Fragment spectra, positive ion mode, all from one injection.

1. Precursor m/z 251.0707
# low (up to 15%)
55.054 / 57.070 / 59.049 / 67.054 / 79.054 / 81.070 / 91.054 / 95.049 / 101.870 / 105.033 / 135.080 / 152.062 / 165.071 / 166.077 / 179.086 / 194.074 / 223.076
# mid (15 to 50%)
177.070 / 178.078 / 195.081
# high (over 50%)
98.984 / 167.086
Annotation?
Ion C16H11O3+, likely [M+H]+ of C16H10O3; structure open. Eluted at 3.3 min.
Candidates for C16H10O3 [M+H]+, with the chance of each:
- 0.20 2,3-Diphenylmaleic anhydride, O=C1OC(=O)C(c2ccccc2)=C1c1ccccc1
- 0.80 other
Annotated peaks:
- 223.076 C15H11O2+ (CO lost)
- 195.081 C14H11O+ (C2O2 lost)
- 179.086 C14H11+ (C2O3 lost)
- 178.078 C14H10+•
- 177.070 C14H9+ (C2H2O3 lost)
- 167.086 C13H11+ (C3O3 lost)
- 152.062 C12H8+•
- 105.033 C7H5O+

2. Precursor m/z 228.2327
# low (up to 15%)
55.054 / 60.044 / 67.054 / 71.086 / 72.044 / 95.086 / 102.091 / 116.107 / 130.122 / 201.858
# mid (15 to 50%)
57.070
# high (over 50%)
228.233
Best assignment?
Ion C14H30NO+, likely [M+H]+ of C14H29NO; structure open. Eluted at 2.9 min.
Candidates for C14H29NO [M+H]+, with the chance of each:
- 0.43 NN-Dimethyllauramide, CCCCCCCCCCCC(=O)N(C)C
- 0.13 Tetradecanamide, CCCCCCCCCCCCCC(N)=O
- 0.44 other
Annotated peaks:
- 228.233 C14H30NO+ precursor
- 130.122 C7H16NO+ (C7H14 lost)
- 116.107 C6H14NO+
- 102.091 C5H12NO+
- 95.086 C7H11+
- 72.044 C3H6NO+
- 71.086 C5H11+
- 67.054 C5H7+
- 60.044 C2H6NO+
- 57.070 C4H9+
- 55.054 C4H7+

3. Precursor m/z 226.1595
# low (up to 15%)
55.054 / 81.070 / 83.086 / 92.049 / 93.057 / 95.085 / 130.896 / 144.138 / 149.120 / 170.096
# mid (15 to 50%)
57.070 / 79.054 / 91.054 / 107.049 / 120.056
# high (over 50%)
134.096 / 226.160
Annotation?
Composition C16H20N+; not identified further. Class: Benzene and substituted derivatives. Eluted at 3.1 min.
Annotated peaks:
- 226.160 C16H20N+ precursor
- 170.096 C12H12N+ (C4H8 lost)
- 149.120 C10H15N+•
- 134.096 C9H12N+ (C7H8 lost)
- 95.085 C7H11+
- 92.049 C6H6N+
- 91.054 C7H7+
- 83.086 C6H11+
- 81.070 C6H9+
- 79.054 C6H7+
- 57.070 C4H9+
- 55.054 C4H7+

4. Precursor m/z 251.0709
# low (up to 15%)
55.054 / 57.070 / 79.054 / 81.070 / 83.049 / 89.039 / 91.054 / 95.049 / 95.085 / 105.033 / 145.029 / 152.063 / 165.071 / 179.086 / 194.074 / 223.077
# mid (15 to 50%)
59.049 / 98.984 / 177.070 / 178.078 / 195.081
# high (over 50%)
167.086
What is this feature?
Ion C16H11O3+, likely [M+H]+ of C16H10O3; structure open. Eluted at 2.9 min.
Candidates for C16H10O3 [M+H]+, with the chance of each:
- 0.20 2,3-Diphenylmaleic anhydride, O=C1OC(=O)C(c2ccccc2)=C1c1ccccc1
- 0.80 other
Annotated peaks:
- 223.077 C15H11O2+ (CO lost)
- 195.081 C14H11O+ (C2O2 lost)
- 179.086 C14H11+ (C2O3 lost)
- 178.078 C14H10+•
- 177.070 C14H9+ (C2H2O3 lost)
- 167.086 C13H11+ (C3O3 lost)
- 165.071 C13H9+ (C3H2O3 lost)
- 145.029 C9H5O2+
- 105.033 C7H5O+
- 89.039 C7H5+

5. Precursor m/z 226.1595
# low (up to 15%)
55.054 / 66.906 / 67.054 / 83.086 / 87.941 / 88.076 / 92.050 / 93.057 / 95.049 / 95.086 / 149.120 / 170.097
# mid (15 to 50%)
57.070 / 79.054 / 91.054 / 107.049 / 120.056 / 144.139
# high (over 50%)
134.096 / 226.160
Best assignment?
Composition C16H20N+; not identified further. Eluted at 3.0 min.
Annotated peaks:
- 226.160 C16H20N+ precursor
- 170.097 C12H12N+ (C4H8 lost)
- 134.096 C9H12N+ (C7H8 lost)
- 95.086 C7H11+
- 92.050 C6H6N+
- 91.054 C7H7+
- 83.086 C6H11+
- 79.054 C6H7+
- 67.054 C5H7+
- 57.070 C4H9+
- 55.054 C4H7+

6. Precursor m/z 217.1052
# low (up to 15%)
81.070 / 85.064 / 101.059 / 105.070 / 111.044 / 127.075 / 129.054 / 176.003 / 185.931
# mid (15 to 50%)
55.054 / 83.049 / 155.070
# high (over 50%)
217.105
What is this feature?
C9H14N4NaO+ fits the precursor and fragments; [M+Na]+ of C9H14N4O. Structure not assigned. Eluted at 3.0 min.
Annotated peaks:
- 217.105 C9H14N4NaO+ precursor
- 129.054 C7H8NNa+•
- 111.044 C4H5N3O+•
- 85.064 C5H9O+
- 83.049 C5H7O+
- 81.070 C6H9+
- 55.054 C4H7+

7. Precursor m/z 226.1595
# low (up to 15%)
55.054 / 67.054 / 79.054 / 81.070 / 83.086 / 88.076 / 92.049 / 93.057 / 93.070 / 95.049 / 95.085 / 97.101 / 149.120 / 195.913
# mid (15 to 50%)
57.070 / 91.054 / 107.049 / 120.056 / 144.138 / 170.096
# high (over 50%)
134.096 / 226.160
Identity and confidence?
Composition C16H20N+; not identified further. Class: Benzene and substituted derivatives. Eluted at 3.3 min.
Annotated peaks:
- 226.160 C16H20N+ precursor
- 170.096 C12H12N+ (C4H8 lost)
- 134.096 C9H12N+ (C7H8 lost)
- 97.101 C7H13+
- 95.085 C7H11+
- 93.070 C7H9+
- 92.049 C6H6N+
- 91.054 C7H7+
- 83.086 C6H11+
- 81.070 C6H9+
- 79.054 C6H7+
- 67.054 C5H7+
- 57.070 C4H9+
- 55.054 C4H7+

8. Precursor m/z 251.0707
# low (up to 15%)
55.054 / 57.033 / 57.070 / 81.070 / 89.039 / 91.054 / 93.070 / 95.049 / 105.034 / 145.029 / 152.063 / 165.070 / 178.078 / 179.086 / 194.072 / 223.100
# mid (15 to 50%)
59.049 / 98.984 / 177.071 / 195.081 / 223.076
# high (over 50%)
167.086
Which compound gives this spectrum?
Ion C16H11O3+, likely [M+H]+ of C16H10O3; structure open. Eluted at 3.0 min.
Candidates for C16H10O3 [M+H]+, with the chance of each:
- 0.20 2,3-Diphenylmaleic anhydride, O=C1OC(=O)C(c2ccccc2)=C1c1ccccc1
- 0.80 other
Annotated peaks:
- 223.076 C15H11O2+ (CO lost)
- 195.081 C14H11O+ (C2O2 lost)
- 179.086 C14H11+ (C2O3 lost)
- 178.078 C14H10+•
- 177.071 C14H9+ (C2H2O3 lost)
- 167.086 C13H11+ (C3O3 lost)
- 165.070 C13H9+ (C3H2O3 lost)
- 145.029 C9H5O2+
- 105.034 C7H5O+
- 89.039 C7H5+

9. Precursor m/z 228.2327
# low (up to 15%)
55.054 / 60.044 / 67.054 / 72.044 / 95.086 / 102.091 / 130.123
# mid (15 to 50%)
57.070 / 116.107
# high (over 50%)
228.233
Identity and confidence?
Ion C14H30NO+, likely [M+H]+ of C14H29NO; structure open. Class: Fatty Acyls. Eluted at 2.8 min.
Candidates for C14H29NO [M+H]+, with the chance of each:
- 0.43 NN-Dimethyllauramide, CCCCCCCCCCCC(=O)N(C)C
- 0.13 Tetradecanamide, CCCCCCCCCCCCCC(N)=O
- 0.44 other
Annotated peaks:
- 228.233 C14H30NO+ precursor
- 130.123 C7H16NO+ (C7H14 lost)
- 116.107 C6H14NO+
- 102.091 C5H12NO+
- 95.086 C7H11+
- 72.044 C3H6NO+
- 67.054 C5H7+
- 60.044 C2H6NO+
- 57.070 C4H9+
- 55.054 C4H7+

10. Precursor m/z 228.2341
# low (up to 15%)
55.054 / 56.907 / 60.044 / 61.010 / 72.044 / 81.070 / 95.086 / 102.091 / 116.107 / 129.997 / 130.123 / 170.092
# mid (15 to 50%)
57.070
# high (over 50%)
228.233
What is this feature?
Ion C14H30NO+, likely [M+H]+ of C14H29NO; structure open. Eluted at 3.2 min.
Candidates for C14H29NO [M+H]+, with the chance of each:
- 0.43 NN-Dimethyllauramide, CCCCCCCCCCCC(=O)N(C)C
- 0.13 Tetradecanamide, CCCCCCCCCCCCCC(N)=O
- 0.44 other
Annotated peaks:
- 228.233 C14H30NO+ precursor
- 130.123 C7H16NO+ (C7H14 lost)
- 116.107 C6H14NO+
- 102.091 C5H12NO+
- 95.086 C7H11+
- 81.070 C6H9+
- 72.044 C3H6NO+
- 60.044 C2H6NO+
- 57.070 C4H9+
- 55.054 C4H7+

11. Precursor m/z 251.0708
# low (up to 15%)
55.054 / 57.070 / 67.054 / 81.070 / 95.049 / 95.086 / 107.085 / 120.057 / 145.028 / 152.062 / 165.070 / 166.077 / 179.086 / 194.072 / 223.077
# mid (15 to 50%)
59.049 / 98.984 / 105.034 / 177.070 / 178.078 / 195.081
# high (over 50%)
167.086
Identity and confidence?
Ion C16H11O3+, likely [M+H]+ of C16H10O3; structure open. Eluted at 2.9 min.
Candidates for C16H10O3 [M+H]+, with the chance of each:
- 0.20 2,3-Diphenylmaleic anhydride, O=C1OC(=O)C(c2ccccc2)=C1c1ccccc1
- 0.80 other
Annotated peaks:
- 195.081 C14H11O+ (C2O2 lost)
- 179.086 C14H11+ (C2O3 lost)
- 178.078 C14H10+•
- 177.070 C14H9+ (C2H2O3 lost)
- 167.086 C13H11+ (C3O3 lost)
- 165.070 C13H9+ (C3H2O3 lost)
- 152.062 C12H8+•
- 145.028 C9H5O2+
- 105.034 C7H5O+

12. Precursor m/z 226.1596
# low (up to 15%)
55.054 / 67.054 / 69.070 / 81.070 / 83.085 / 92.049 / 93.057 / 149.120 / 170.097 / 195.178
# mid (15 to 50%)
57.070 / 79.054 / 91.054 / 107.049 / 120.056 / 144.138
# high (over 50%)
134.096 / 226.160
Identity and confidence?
Composition C16H20N+; not identified further. Class: Benzene and substituted derivatives. Eluted at 3.1 min.
Annotated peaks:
- 226.160 C16H20N+ precursor
- 170.097 C12H12N+ (C4H8 lost)
- 149.120 C10H15N+•
- 134.096 C9H12N+ (C7H8 lost)
- 92.049 C6H6N+
- 91.054 C7H7+
- 83.085 C6H11+
- 81.070 C6H9+
- 79.054 C6H7+
- 69.070 C5H9+
- 67.054 C5H7+
- 57.070 C4H9+
- 55.054 C4H7+

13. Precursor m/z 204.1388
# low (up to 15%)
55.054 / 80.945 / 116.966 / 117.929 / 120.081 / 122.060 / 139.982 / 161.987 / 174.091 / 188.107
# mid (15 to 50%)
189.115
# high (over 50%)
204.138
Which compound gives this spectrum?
Composition C13H18NO+; not identified further. Eluted at 2.9 min.
Annotated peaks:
- 204.138 C13H18NO+ precursor
- 189.115 C12H15NO+•
- 188.107 C12H14NO+ (CH4 lost)
- 174.091 C11H12NO+ (C2H6 lost)
- 122.060 C7H8NO+ (C6H10 lost)
- 120.081 C8H10N+ (C5H8O lost)
- 55.054 C4H7+

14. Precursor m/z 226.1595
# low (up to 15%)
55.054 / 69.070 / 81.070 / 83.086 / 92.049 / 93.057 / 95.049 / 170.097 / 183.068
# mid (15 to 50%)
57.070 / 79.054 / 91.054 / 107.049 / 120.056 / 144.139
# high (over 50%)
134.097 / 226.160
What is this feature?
Composition C16H20N+; not identified further. Eluted at 2.8 min.
Annotated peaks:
- 226.160 C16H20N+ precursor
- 170.097 C12H12N+ (C4H8 lost)
- 134.097 C9H12N+ (C7H8 lost)
- 92.049 C6H6N+
- 91.054 C7H7+
- 83.086 C6H11+
- 81.070 C6H9+
- 79.054 C6H7+
- 69.070 C5H9+
- 57.070 C4H9+
- 55.054 C4H7+

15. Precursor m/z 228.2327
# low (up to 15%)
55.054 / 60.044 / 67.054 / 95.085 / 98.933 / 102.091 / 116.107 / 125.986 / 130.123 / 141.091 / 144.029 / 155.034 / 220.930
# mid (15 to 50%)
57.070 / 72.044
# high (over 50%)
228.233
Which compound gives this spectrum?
Ion C14H30NO+, likely [M+H]+ of C14H29NO; structure open. Class: Fatty Acyls. Eluted at 2.9 min.
Candidates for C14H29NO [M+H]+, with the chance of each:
- 0.43 NN-Dimethyllauramide, CCCCCCCCCCCC(=O)N(C)C
- 0.13 Tetradecanamide, CCCCCCCCCCCCCC(N)=O
- 0.44 other
Annotated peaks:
- 228.233 C14H30NO+ precursor
- 130.123 C7H16NO+ (C7H14 lost)
- 116.107 C6H14NO+
- 102.091 C5H12NO+
- 95.085 C7H11+
- 72.044 C3H6NO+
- 67.054 C5H7+
- 60.044 C2H6NO+
- 57.070 C4H9+
- 55.054 C4H7+

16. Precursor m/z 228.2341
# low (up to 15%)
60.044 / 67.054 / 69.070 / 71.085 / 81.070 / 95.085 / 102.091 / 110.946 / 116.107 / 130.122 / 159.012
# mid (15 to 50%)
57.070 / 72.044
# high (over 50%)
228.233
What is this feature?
Ion C14H30NO+, likely [M+H]+ of C14H29NO; structure open. Class: Fatty Acyls. Eluted at 3.2 min.
Candidates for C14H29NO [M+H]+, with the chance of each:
- 0.43 NN-Dimethyllauramide, CCCCCCCCCCCC(=O)N(C)C
- 0.13 Tetradecanamide, CCCCCCCCCCCCCC(N)=O
- 0.44 other
Annotated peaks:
- 228.233 C14H30NO+ precursor
- 130.122 C7H16NO+ (C7H14 lost)
- 116.107 C6H14NO+
- 102.091 C5H12NO+
- 95.085 C7H11+
- 81.070 C6H9+
- 72.044 C3H6NO+
- 71.085 C5H11+
- 69.070 C5H9+
- 67.054 C5H7+
- 60.044 C2H6NO+
- 57.070 C4H9+

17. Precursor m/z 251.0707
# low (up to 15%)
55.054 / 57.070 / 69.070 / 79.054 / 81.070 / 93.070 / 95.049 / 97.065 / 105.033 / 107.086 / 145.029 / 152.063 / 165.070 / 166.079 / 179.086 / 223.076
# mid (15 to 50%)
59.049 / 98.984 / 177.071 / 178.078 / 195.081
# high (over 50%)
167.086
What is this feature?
Composition C16H11O3+; not identified further. Eluted at 2.8 min.
Annotated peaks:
- 223.076 C15H11O2+ (CO lost)
- 195.081 C14H11O+ (C2O2 lost)
- 179.086 C14H11+ (C2O3 lost)
- 178.078 C14H10+•
- 177.071 C14H9+ (C2H2O3 lost)
- 167.086 C13H11+ (C3O3 lost)
- 165.070 C13H9+ (C3H2O3 lost)
- 145.029 C9H5O2+
- 105.033 C7H5O+

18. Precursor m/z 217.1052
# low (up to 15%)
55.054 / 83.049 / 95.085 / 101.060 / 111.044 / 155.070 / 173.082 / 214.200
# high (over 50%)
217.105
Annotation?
No confident match or formula. Eluted at 3.2 min.

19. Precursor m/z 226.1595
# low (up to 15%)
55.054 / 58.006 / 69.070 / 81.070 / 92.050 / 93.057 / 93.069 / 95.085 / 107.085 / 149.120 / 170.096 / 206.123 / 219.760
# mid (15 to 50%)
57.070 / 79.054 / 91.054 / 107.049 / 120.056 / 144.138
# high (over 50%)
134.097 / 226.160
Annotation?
Composition C16H20N+; not identified further. Class: Benzene and substituted derivatives. Eluted at 3.2 min.
Annotated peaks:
- 226.160 C16H20N+ precursor
- 170.096 C12H12N+ (C4H8 lost)
- 134.097 C9H12N+ (C7H8 lost)
- 107.085 C8H11+
- 95.085 C7H11+
- 93.069 C7H9+
- 92.050 C6H6N+
- 91.054 C7H7+
- 81.070 C6H9+
- 79.054 C6H7+
- 69.070 C5H9+
- 57.070 C4H9+
- 55.054 C4H7+

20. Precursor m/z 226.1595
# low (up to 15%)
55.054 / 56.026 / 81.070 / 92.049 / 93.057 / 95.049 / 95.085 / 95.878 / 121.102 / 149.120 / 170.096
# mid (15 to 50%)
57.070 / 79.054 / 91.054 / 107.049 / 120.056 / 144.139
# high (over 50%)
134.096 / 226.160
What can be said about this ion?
Composition C16H20N+; not identified further. Class: Benzene and substituted derivatives. Eluted at 2.9 min.
Annotated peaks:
- 226.160 C16H20N+ precursor
- 170.096 C12H12N+ (C4H8 lost)
- 149.120 C10H15N+•
- 134.096 C9H12N+ (C7H8 lost)
- 121.102 C9H13+
- 95.085 C7H11+
- 92.049 C6H6N+
- 91.054 C7H7+
- 81.070 C6H9+
- 79.054 C6H7+
- 57.070 C4H9+
- 55.054 C4H7+

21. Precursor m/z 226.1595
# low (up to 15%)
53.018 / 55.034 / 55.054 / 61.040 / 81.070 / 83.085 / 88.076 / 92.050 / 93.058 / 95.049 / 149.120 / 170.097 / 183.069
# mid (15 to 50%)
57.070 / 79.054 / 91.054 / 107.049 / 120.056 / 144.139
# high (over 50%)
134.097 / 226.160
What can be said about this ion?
Composition C16H20N+; not identified further. Eluted at 2.8 min.
Annotated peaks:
- 226.160 C16H20N+ precursor
- 170.097 C12H12N+ (C4H8 lost)
- 134.097 C9H12N+ (C7H8 lost)
- 92.050 C6H6N+
- 91.054 C7H7+
- 83.085 C6H11+
- 81.070 C6H9+
- 79.054 C6H7+
- 57.070 C4H9+
- 55.054 C4H7+

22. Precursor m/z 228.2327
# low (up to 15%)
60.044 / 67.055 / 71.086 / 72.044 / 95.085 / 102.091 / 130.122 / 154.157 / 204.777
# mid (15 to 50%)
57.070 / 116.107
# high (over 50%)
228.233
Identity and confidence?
Ion C14H30NO+, likely [M+H]+ of C14H29NO; structure open. Class: Fatty Acyls. Eluted at 3.1 min.
Candidates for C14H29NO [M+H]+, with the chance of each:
- 0.43 NN-Dimethyllauramide, CCCCCCCCCCCC(=O)N(C)C
- 0.13 Tetradecanamide, CCCCCCCCCCCCCC(N)=O
- 0.44 other
Annotated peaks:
- 228.233 C14H30NO+ precursor
- 130.122 C7H16NO+ (C7H14 lost)
- 116.107 C6H14NO+
- 102.091 C5H12NO+
- 95.085 C7H11+
- 72.044 C3H6NO+
- 71.086 C5H11+
- 67.055 C5H7+
- 60.044 C2H6NO+
- 57.070 C4H9+

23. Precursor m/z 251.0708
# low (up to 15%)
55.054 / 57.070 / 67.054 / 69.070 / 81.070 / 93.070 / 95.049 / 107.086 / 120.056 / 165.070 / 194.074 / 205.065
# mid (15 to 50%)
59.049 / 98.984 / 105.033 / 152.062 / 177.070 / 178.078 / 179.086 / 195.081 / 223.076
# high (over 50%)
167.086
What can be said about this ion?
Ion C16H11O3+, likely [M+H]+ of C16H10O3; structure open. Eluted at 3.1 min.
Candidates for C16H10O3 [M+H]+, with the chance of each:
- 0.20 2,3-Diphenylmaleic anhydride, O=C1OC(=O)C(c2ccccc2)=C1c1ccccc1
- 0.80 other
Annotated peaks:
- 223.076 C15H11O2+ (CO lost)
- 205.065 C15H9O+ (CH2O2 lost)
- 195.081 C14H11O+ (C2O2 lost)
- 179.086 C14H11+ (C2O3 lost)
- 178.078 C14H10+•
- 177.070 C14H9+ (C2H2O3 lost)
- 167.086 C13H11+ (C3O3 lost)
- 165.070 C13H9+ (C3H2O3 lost)
- 152.062 C12H8+•
- 105.033 C7H5O+

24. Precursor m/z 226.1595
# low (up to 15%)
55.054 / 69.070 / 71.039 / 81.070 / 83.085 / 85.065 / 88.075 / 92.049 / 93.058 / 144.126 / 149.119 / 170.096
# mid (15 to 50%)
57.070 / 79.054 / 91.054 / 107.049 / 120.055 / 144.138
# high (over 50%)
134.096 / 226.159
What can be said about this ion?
Composition C16H20N+; not identified further. Eluted at 2.9 min.
Annotated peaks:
- 226.159 C16H20N+ precursor
- 170.096 C12H12N+ (C4H8 lost)
- 134.096 C9H12N+ (C7H8 lost)
- 92.049 C6H6N+
- 91.054 C7H7+
- 83.085 C6H11+
- 81.070 C6H9+
- 79.054 C6H7+
- 69.070 C5H9+
- 57.070 C4H9+
- 55.054 C4H7+

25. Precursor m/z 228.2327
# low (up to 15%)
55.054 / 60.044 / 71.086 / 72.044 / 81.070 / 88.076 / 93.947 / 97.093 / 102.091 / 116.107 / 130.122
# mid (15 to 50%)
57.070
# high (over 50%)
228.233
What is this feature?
Ion C14H30NO+, likely [M+H]+ of C14H29NO; structure open. Class: Fatty Acyls. Eluted at 3.0 min.
Candidates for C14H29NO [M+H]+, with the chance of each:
- 0.43 NN-Dimethyllauramide, CCCCCCCCCCCC(=O)N(C)C
- 0.13 Tetradecanamide, CCCCCCCCCCCCCC(N)=O
- 0.44 other
Annotated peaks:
- 228.233 C14H30NO+ precursor
- 130.122 C7H16NO+ (C7H14 lost)
- 116.107 C6H14NO+
- 102.091 C5H12NO+
- 88.076 C4H10NO+
- 81.070 C6H9+
- 72.044 C3H6NO+
- 71.086 C5H11+
- 60.044 C2H6NO+
- 57.070 C4H9+
- 55.054 C4H7+

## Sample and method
Mass spectrometer: Orbitrap ID-X
Sample: run type: blank; method: Orbitrap ID-X LC-MS/MS
Project: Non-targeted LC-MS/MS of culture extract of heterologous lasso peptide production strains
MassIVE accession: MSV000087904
